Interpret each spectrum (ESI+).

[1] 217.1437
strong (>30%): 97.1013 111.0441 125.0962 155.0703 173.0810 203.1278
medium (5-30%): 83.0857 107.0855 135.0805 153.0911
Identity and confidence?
C11H21O4+; most likely C11H20O4 as [M+H]+. No structure assigned. Retention time: 9.4 min.

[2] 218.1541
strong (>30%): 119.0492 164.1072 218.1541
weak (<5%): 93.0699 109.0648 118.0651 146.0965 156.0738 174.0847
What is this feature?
Main product ions: 164.1072 C10H14NO+, 119.0492 C8H7O+. C14H20NO+; most likely C14H19NO as [M+H]+. No structure assigned. Class: Benzene and substituted derivatives. Retention time: 9.5 min.

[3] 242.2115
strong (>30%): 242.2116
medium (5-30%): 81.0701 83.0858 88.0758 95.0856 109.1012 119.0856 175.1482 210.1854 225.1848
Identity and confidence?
Composition C14H28NO2+; not identified further. Retention time: 9.4 min.

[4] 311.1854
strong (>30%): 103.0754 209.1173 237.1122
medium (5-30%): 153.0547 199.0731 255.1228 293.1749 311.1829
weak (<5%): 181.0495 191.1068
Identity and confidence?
Fragments: 255.1228 C13H19O5+, 237.1122 C13H17O4+, 209.1173 C12H17O3+, 103.0754 C5H11O2+. Tentative composition C17H27O5+. Retention time: 9.4 min.

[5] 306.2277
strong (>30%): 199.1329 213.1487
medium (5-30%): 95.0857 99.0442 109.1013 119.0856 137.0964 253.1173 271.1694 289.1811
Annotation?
Composition C15H32NO5+; not identified further. Another ion of the same compound would help confirm this. Retention time: 9.4 min.

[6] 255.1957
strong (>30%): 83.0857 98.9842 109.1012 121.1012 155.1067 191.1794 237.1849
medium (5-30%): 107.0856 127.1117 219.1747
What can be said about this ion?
Composition C15H27O3+; not identified further. Retention time: 9.4 min.

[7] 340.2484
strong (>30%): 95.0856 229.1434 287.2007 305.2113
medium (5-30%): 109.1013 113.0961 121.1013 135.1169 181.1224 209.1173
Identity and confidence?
Fragments: 305.2113 C19H29O3+, 287.2007 C19H27O2+, 95.0856 C7H11+. Composition C19H34NO4+; not identified further. Retention time: 9.5 min.

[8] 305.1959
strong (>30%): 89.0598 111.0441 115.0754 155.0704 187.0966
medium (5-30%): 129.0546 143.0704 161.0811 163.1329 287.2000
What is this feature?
Main product ions: 187.0966 C9H15O4+, 155.0704 C8H11O3+, 111.0441 C6H7O2+. C15H29O6+; most likely C15H28O6 as [M+H]+. No structure assigned. Class: Fatty Acyls. Retention time: 9.5 min.

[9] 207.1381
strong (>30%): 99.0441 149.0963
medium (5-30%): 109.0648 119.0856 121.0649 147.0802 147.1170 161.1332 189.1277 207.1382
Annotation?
Assigned ions: 161.1332 C12H17+, 149.0963 C10H13O+, 147.1170 C11H15+, 147.0802 C10H11O+, 121.0649 C8H9O+, 99.0441 C5H7O2+. Composition C13H19O2+; not identified further. Retention time: 9.4 min.

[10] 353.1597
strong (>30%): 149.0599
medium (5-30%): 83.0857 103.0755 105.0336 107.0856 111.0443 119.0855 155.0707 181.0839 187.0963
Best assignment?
Assigned ions: 187.0963 C9H15O4+, 155.0707 C8H11O3+, 149.0599 C9H9O2+, 105.0336 C7H5O+. C18H25O7+; most likely C18H24O7 as [M+H]+. No structure assigned. Class: Benzene and substituted derivatives. Retention time: 9.5 min.

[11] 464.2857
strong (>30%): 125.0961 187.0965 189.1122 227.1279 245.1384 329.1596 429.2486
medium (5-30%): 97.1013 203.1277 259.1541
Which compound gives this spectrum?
Peaks explained: 429.2486 C22H37O8+, 227.1279 C12H19O4+. C22H42NO9+; most likely C22H38O9 as [M+NH4]+. No structure assigned. Retention time: 9.4 min.

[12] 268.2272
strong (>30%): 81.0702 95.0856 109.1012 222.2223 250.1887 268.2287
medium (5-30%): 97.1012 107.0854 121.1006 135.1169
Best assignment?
Composition C16H30NO2+; not identified further. Retention time: 9.5 min.

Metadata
Source given for the study: environmental samples
Mass spectrometer: Q Exactive
Run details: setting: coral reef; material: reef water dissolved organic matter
Dataset: Moorea2021 Diel PearlJam Recharge
